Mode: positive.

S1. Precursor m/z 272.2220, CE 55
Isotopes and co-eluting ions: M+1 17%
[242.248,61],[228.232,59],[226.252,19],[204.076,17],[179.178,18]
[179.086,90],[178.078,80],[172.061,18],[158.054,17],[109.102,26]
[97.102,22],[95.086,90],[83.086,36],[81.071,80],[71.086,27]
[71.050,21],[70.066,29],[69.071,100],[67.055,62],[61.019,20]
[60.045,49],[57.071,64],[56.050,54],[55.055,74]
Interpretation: Composition C15H30NO3+; not identified further. Retention time: 15.9 min.
Peak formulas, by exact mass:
55.055 C4H7+
56.050 C3H6N+
57.071 C4H9+
60.045 C2H6NO+
67.055 C5H7+
69.071 C5H9+
70.066 C4H8N+
71.050 C4H7O+
71.086 C5H11+
81.071 C6H9+ loss of C9H21NO3
83.086 C6H11+ loss of C9H19NO3
95.086 C7H11+ loss of C8H19NO3
97.102 C7H13+ loss of C8H17NO3
109.102 C8H13+ loss of C7H17NO3
228.232 C14H30NO+ loss of CO2

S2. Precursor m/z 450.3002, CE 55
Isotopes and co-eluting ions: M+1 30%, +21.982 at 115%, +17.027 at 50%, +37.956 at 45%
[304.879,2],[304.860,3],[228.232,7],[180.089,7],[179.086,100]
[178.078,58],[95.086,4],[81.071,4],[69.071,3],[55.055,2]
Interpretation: Composition C29H40NO3+; not identified further. Retention time: 16.0 min.
Peak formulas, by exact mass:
81.071 C6H9+
178.078 C14H10+•
179.086 C14H11+

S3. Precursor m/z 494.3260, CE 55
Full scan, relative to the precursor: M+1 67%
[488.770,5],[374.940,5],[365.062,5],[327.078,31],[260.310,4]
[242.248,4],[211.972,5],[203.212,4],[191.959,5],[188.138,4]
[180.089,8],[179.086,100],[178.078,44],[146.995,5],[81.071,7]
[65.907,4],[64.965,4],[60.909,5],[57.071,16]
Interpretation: Unknown. Retention time: 15.6 min.

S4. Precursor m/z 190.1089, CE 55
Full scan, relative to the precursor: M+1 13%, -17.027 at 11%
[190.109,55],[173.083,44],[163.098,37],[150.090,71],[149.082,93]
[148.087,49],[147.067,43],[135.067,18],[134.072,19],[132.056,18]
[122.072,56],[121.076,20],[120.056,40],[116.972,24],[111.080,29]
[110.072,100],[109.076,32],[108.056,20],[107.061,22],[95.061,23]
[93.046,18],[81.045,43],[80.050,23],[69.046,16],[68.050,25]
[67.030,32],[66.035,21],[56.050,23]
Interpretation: Composition C9H12N5+; not identified further. Retention time: 15.6 min.
Peak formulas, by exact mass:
56.050 C3H6N+ loss of C6H6N4
66.035 C4H4N+ loss of C5H8N4
67.030 C3H3N2+ loss of C6H9N3
68.050 C4H6N+ loss of C5H6N4
69.046 C3H5N2+ loss of C6H7N3
80.050 C5H6N+ loss of C4H6N4
81.045 C4H5N2+ loss of C5H7N3
93.046 C5H5N2+ loss of C4H7N3
95.061 C5H7N2+ loss of C4H5N3
107.061 C6H7N2+ loss of C3H5N3
108.056 C5H6N3+ loss of C4H6N2
109.076 C6H9N2+ loss of C3H3N3
110.072 C5H8N3+ loss of C4H4N2
120.056 C6H6N3+ loss of C3H6N2
121.076 C7H9N2+ loss of C2H3N3
122.072 C6H8N3+ loss of C3H4N2
132.056 C7H6N3+ loss of C2H6N2
134.072 C7H8N3+ loss of C2H4N2
135.067 C6H7N4+ loss of C3H5N
147.067 C7H7N4+ loss of C2H5N
148.087 C8H10N3+ loss of CH2N2
149.082 C7H9N4+ loss of C2H3N
150.090 C7H10N4+•
163.098 C8H11N4+ loss of HCN
173.083 C9H9N4+ loss of NH3
190.109 C9H12N5+ precursor

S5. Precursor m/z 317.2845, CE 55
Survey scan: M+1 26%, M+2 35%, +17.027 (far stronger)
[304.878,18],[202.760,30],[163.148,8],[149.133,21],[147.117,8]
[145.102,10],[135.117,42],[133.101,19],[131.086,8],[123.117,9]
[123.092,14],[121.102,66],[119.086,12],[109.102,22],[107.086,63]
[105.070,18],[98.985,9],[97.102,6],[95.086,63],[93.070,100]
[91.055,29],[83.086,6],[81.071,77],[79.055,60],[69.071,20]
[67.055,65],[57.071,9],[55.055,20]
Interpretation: Composition C22H37O+; not identified further. Retention time: 14.8 min.
Peak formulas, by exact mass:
55.055 C4H7+
57.071 C4H9+
67.055 C5H7+
69.071 C5H9+
79.055 C6H7+
81.071 C6H9+
83.086 C6H11+
91.055 C7H7+
93.070 C7H9+
95.086 C7H11+
97.102 C7H13+
105.070 C8H9+
107.086 C8H11+
109.102 C8H13+
119.086 C9H11+ loss of C13H26O
121.102 C9H13+ loss of C13H24O
123.117 C9H15+ loss of C13H22O
131.086 C10H11+ loss of C12H26O
133.101 C10H13+ loss of C12H24O
135.117 C10H15+ loss of C12H22O
145.102 C11H13+ loss of C11H24O
147.117 C11H15+ loss of C11H22O
149.133 C11H17+ loss of C11H20O
163.148 C12H19+ loss of C10H18O

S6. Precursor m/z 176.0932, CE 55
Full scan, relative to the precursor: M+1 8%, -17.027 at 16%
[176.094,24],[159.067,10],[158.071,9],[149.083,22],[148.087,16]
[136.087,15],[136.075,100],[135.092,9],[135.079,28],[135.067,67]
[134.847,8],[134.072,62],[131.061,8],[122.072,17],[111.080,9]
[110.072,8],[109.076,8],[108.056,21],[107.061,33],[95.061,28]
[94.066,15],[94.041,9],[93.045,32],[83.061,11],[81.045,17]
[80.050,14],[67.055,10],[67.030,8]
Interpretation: Composition C8H10N5+; not identified further. Retention time: 15.6 min.
Peak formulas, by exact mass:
67.030 C3H3N2+ loss of C5H7N3
67.055 C5H7+ loss of C3H3N5
80.050 C5H6N+ loss of C3H4N4
81.045 C4H5N2+ loss of C4H5N3
83.061 C4H7N2+ loss of C4H3N3
93.045 C5H5N2+ loss of C3H5N3
94.041 C4H4N3+ loss of C4H6N2
94.066 C6H8N+ loss of C2H2N4
95.061 C5H7N2+ loss of C3H3N3
107.061 C6H7N2+ loss of C2H3N3
108.056 C5H6N3+ loss of C3H4N2
109.076 C6H9N2+ loss of C2HN3
110.072 C5H8N3+ loss of C3H2N2
122.072 C6H8N3+ loss of C2H2N2
134.072 C7H8N3+ loss of CH2N2
135.067 C6H7N4+ loss of C2H3N
135.079 C7H9N3+•
136.075 C6H8N4+•
136.087 C7H10N3+ loss of CN2
149.083 C7H9N4+ loss of HCN
159.067 C8H7N4+ loss of NH3
176.094 C8H10N5+ precursor

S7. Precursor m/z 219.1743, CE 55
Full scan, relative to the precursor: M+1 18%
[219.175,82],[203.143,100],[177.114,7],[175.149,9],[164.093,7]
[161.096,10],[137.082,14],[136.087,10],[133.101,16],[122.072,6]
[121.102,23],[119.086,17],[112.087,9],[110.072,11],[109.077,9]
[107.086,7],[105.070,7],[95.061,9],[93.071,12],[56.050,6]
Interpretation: Composition C15H23O+; not identified further. Retention time: 15.3 min.
Peak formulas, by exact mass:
93.071 C7H9+ loss of C8H14O
105.070 C8H9+ loss of C7H14O
107.086 C8H11+ loss of C7H12O
119.086 C9H11+ loss of C6H12O
121.102 C9H13+ loss of C6H10O
133.101 C10H13+ loss of C5H10O
161.096 C11H13O+ loss of C4H10
175.149 C13H19+ loss of C2H4O
203.143 C14H19O+ loss of CH4
219.175 C15H23O+ precursor

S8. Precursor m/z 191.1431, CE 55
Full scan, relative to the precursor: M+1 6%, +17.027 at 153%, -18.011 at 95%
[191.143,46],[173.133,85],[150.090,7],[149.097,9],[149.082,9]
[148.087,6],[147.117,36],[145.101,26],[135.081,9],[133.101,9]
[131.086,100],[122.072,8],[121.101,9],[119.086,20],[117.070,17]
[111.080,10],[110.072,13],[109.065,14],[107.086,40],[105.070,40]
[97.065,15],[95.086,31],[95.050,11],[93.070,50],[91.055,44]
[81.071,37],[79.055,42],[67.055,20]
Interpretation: Composition C13H19O+; not identified further. Retention time: 14.8 min.
Peak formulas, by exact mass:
67.055 C5H7+ loss of C8H12O
79.055 C6H7+ loss of C7H12O
81.071 C6H9+ loss of C7H10O
91.055 C7H7+ loss of C6H12O
93.070 C7H9+ loss of C6H10O
95.050 C6H7O+ loss of C7H12
95.086 C7H11+ loss of C6H8O
97.065 C6H9O+ loss of C7H10
105.070 C8H9+ loss of C5H10O
107.086 C8H11+ loss of C5H8O
109.065 C7H9O+ loss of C6H10
111.080 C7H11O+ loss of C6H8
117.070 C9H9+ loss of C4H10O
119.086 C9H11+ loss of C4H8O
121.101 C9H13+ loss of C4H6O
131.086 C10H11+ loss of C3H8O
133.101 C10H13+ loss of C3H6O
135.081 C9H11O+ loss of C4H8
145.101 C11H13+ loss of C2H6O
147.117 C11H15+ loss of C2H4O
149.097 C10H13O+ loss of C3H6
173.133 C13H17+ loss of H2O
191.143 C13H19O+ precursor

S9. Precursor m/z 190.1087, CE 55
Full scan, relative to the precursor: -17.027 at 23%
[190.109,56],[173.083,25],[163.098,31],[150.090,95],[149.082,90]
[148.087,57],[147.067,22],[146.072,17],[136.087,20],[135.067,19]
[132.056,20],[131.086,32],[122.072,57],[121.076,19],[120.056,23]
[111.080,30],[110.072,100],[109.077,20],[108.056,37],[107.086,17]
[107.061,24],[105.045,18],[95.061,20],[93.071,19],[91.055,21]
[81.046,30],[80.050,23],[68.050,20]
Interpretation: Composition C9H12N5+; not identified further. Retention time: 15.0 min.
Peak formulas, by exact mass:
68.050 C4H6N+ loss of C5H6N4
80.050 C5H6N+ loss of C4H6N4
81.046 C4H5N2+ loss of C5H7N3
95.061 C5H7N2+ loss of C4H5N3
105.045 C6H5N2+ loss of C3H7N3
107.061 C6H7N2+ loss of C3H5N3
108.056 C5H6N3+ loss of C4H6N2
109.077 C6H9N2+ loss of C3H3N3
110.072 C5H8N3+ loss of C4H4N2
120.056 C6H6N3+ loss of C3H6N2
121.076 C7H9N2+ loss of C2H3N3
122.072 C6H8N3+ loss of C3H4N2
132.056 C7H6N3+ loss of C2H6N2
135.067 C6H7N4+ loss of C3H5N
136.087 C7H10N3+ loss of C2H2N2
146.072 C8H8N3+ loss of CH4N2
147.067 C7H7N4+ loss of C2H5N
148.087 C8H10N3+ loss of CH2N2
149.082 C7H9N4+ loss of C2H3N
150.090 C7H10N4+•
163.098 C8H11N4+ loss of HCN
173.083 C9H9N4+ loss of NH3
190.109 C9H12N5+ precursor

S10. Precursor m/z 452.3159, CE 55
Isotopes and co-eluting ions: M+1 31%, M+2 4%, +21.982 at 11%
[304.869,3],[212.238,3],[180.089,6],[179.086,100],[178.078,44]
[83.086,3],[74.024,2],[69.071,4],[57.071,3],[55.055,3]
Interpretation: Composition C29H42NO3+; not identified further. Likely class: Fluorenes. Retention time: 15.3 min.
Peak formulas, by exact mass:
69.071 C5H9+
178.078 C14H10+•
179.086 C14H11+

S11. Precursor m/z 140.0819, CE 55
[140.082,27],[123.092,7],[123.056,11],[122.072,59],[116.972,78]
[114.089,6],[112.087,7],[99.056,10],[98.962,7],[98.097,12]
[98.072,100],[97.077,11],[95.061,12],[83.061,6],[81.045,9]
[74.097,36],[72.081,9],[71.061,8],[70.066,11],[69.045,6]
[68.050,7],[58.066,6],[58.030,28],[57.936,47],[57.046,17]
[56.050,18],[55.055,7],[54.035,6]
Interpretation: C6H10N3O+; most likely C6H9N3O as [M+H]+. No structure assigned. Retention time: 14.9 min.
Peak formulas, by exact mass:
54.035 C3H4N+ loss of C3H6N2O
55.055 C4H7+ loss of C2H3N3O
56.050 C3H6N+ loss of C3H4N2O
57.046 C2H5N2+ loss of C4H5NO
58.030 C2H4NO+ loss of C4H6N2
58.066 C3H8N+ loss of C3H2N2O
68.050 C4H6N+ loss of C2H4N2O
69.045 C3H5N2+ loss of C3H5NO
70.066 C4H8N+ loss of C2H2N2O
71.061 C3H7N2+ loss of C3H3NO
72.081 C4H10N+ loss of C2N2O
81.045 C4H5N2+ loss of C2H5NO
83.061 C4H7N2+ loss of C2H3NO
95.061 C5H7N2+ loss of CH3NO
97.077 C5H9N2+ loss of HNCO
98.072 C4H8N3+ loss of C2H2O
99.056 C4H7N2O+ loss of C2H3N
112.087 C5H10N3+ loss of CO
122.072 C6H8N3+ loss of H2O
123.056 C6H7N2O+ loss of NH3
140.082 C6H10N3O+ precursor

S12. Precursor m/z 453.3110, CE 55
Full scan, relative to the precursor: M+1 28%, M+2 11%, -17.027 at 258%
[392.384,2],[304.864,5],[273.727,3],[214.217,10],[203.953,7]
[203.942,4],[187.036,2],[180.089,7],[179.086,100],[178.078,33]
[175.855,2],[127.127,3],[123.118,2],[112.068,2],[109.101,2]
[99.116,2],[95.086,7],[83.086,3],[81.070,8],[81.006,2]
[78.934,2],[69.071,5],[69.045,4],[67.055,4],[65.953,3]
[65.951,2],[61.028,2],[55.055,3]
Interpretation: Composition C28H41N2O3+; not identified further. Another ion of the same compound would help confirm this. Retention time: 14.8 min.
Peak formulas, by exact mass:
67.055 C5H7+
69.071 C5H9+
81.070 C6H9+
95.086 C7H11+
178.078 C14H10+•
179.086 C14H11+
214.217 C13H28NO+

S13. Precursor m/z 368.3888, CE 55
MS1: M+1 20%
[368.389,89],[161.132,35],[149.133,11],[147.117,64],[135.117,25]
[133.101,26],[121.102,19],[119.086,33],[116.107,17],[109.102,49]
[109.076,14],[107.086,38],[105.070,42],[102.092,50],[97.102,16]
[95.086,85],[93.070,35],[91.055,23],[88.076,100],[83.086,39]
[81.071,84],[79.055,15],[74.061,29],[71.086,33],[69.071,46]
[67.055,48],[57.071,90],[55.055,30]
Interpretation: Composition C24H50NO+; not identified further. Retention time: 14.9 min.
Structure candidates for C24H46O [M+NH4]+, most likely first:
tetracos-1-en-1-one, CCCCCCCCCCCCCCCCCCCCCCC=C=O, p=10%
C=CCCCCCCCCCCCCCCCCCCCCC(C)=O (in silico), p=3%
something else, p=87%
Peak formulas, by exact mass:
55.055 C4H7+
57.071 C4H9+
67.055 C5H7+
69.071 C5H9+
71.086 C5H11+
74.061 C3H8NO+
79.055 C6H7+
81.071 C6H9+
83.086 C6H11+
88.076 C4H10NO+
93.070 C7H9+
95.086 C7H11+
97.102 C7H13+
102.092 C5H12NO+
107.086 C8H11+
109.102 C8H13+
116.107 C6H14NO+
121.102 C9H13+
135.117 C10H15+
149.133 C11H17+
368.389 C24H50NO+ precursor

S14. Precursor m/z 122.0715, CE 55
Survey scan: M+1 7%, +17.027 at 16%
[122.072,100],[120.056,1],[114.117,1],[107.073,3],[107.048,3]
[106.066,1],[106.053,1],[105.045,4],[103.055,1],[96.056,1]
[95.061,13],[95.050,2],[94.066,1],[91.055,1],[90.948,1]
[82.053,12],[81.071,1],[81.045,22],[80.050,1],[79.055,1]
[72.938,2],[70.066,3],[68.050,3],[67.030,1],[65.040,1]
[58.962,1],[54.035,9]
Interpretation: Composition C6H8N3+; not identified further. Retention time: 15.5 min.
Peak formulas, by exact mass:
54.035 C3H4N+ loss of C3H4N2
67.030 C3H3N2+ loss of C3H5N
68.050 C4H6N+ loss of C2H2N2
80.050 C5H6N+ loss of CH2N2
81.045 C4H5N2+ loss of C2H3N
95.061 C5H7N2+ loss of HCN
96.056 C4H6N3+ loss of C2H2
105.045 C6H5N2+ loss of NH3
107.048 C5H5N3+•
122.072 C6H8N3+ precursor

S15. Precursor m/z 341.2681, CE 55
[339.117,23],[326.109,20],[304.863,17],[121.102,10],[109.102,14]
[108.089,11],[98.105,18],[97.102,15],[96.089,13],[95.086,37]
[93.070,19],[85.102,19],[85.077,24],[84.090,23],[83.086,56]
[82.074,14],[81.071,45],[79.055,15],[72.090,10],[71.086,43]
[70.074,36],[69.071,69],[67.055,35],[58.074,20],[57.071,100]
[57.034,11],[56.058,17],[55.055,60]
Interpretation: Composition C20H37O4+; not identified further. Retention time: 14.8 min.
Peak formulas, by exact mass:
55.055 C4H7+
57.034 C3H5O+
57.071 C4H9+
67.055 C5H7+
69.071 C5H9+
71.086 C5H11+
79.055 C6H7+
81.071 C6H9+
83.086 C6H11+
85.102 C6H13+
93.070 C7H9+
95.086 C7H11+
97.102 C7H13+
109.102 C8H13+
121.102 C9H13+

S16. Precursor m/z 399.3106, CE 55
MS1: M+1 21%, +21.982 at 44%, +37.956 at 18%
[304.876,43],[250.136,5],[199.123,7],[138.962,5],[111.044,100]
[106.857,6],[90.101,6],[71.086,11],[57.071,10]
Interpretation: C23H43O5+; most likely C23H42O5 as [M+H]+. No structure assigned. Retention time: 15.6 min.
Peak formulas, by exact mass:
57.071 C4H9+
71.086 C5H11+
111.044 C6H7O2+

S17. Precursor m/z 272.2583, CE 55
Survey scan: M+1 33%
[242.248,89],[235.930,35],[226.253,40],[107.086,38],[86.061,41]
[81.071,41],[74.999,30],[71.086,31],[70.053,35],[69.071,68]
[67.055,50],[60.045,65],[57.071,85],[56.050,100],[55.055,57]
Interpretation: Composition C16H34NO2+; not identified further. Retention time: 15.6 min.
Peak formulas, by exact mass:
55.055 C4H7+
56.050 C3H6N+
57.071 C4H9+
60.045 C2H6NO+
67.055 C5H7+
69.071 C5H9+
71.086 C5H11+
81.071 C6H9+ loss of C10H25NO2
86.061 C4H8NO+ loss of C12H26O
107.086 C8H11+ loss of C8H23NO2
226.253 C15H32N+ loss of CH2O2
242.248 C15H32NO+ loss of CH2O

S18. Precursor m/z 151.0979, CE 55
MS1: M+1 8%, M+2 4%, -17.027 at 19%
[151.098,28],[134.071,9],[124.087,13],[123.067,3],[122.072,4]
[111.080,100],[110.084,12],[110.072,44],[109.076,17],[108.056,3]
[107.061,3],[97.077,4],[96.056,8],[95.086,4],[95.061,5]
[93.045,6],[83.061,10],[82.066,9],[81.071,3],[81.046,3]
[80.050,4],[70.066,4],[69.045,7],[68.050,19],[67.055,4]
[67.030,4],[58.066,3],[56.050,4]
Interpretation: Composition C7H11N4+; not identified further. Retention time: 14.9 min.
Peak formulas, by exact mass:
56.050 C3H6N+ loss of C4H5N3
68.050 C4H6N+ loss of C3H5N3
69.045 C3H5N2+ loss of C4H6N2
80.050 C5H6N+ loss of C2H5N3
82.066 C5H8N+ loss of C2H3N3
83.061 C4H7N2+ loss of C3H4N2
93.045 C5H5N2+ loss of C2H6N2
95.061 C5H7N2+ loss of C2H4N2
96.056 C4H6N3+ loss of C3H5N
109.076 C6H9N2+ loss of CH2N2
110.072 C5H8N3+ loss of C2H3N
124.087 C6H10N3+ loss of HCN
134.071 C7H8N3+ loss of NH3
151.098 C7H11N4+ precursor

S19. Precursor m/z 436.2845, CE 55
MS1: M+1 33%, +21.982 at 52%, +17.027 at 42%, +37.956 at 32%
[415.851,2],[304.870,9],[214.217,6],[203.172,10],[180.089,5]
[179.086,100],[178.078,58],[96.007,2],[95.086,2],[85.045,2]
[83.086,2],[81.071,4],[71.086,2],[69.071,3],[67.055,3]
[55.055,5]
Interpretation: Composition C28H38NO3+; not identified further. Retention time: 14.9 min.
Peak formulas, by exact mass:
55.055 C4H7+
178.078 C14H10+•
179.086 C14H11+
214.217 C13H28NO+

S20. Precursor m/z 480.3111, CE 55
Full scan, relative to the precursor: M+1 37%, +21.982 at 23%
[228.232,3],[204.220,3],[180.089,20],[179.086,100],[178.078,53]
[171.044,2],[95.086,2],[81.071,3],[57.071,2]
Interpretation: Composition C30H42NO4+; not identified further. Retention time: 14.8 min.
Peak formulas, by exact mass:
178.078 C14H10+•
179.086 C14H11+

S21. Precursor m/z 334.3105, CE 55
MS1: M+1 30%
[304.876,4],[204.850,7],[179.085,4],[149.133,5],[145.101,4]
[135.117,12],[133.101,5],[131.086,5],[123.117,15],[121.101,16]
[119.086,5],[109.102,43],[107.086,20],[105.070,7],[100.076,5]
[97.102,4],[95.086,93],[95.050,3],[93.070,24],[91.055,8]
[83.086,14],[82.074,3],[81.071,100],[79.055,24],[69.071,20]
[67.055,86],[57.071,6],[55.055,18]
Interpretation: Composition C22H40NO+; not identified further. Retention time: 14.8 min.
Peak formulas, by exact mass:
55.055 C4H7+
57.071 C4H9+
67.055 C5H7+
69.071 C5H9+
79.055 C6H7+
81.071 C6H9+
83.086 C6H11+
91.055 C7H7+
93.070 C7H9+
95.086 C7H11+
97.102 C7H13+
100.076 C5H10NO+
105.070 C8H9+
107.086 C8H11+
109.102 C8H13+
119.086 C9H11+
121.101 C9H13+
123.117 C9H15+
131.086 C10H11+
133.101 C10H13+
135.117 C10H15+ loss of C12H25NO
145.101 C11H13+ loss of C11H27NO
149.133 C11H17+ loss of C11H23NO

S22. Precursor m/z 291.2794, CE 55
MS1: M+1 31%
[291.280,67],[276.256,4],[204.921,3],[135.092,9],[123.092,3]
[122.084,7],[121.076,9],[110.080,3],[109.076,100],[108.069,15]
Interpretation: Composition C19H35N2+; not identified further. Retention time: 15.6 min.
Peak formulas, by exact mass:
108.069 C6H8N2+•
109.076 C6H9N2+ loss of C13H26
121.076 C7H9N2+ loss of C12H26
135.092 C8H11N2+ loss of C11H24
291.280 C19H35N2+ precursor

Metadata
Source: Bacteroides fragilis
MS platform: Thermo Q-Exactive HF
Time: 24 h
Material: microbial cells
Treatment: 13C-labelled inulin tracer
Strain: ATCC 25285
Method: Fmoc-derivatization-LC-HRMS
Run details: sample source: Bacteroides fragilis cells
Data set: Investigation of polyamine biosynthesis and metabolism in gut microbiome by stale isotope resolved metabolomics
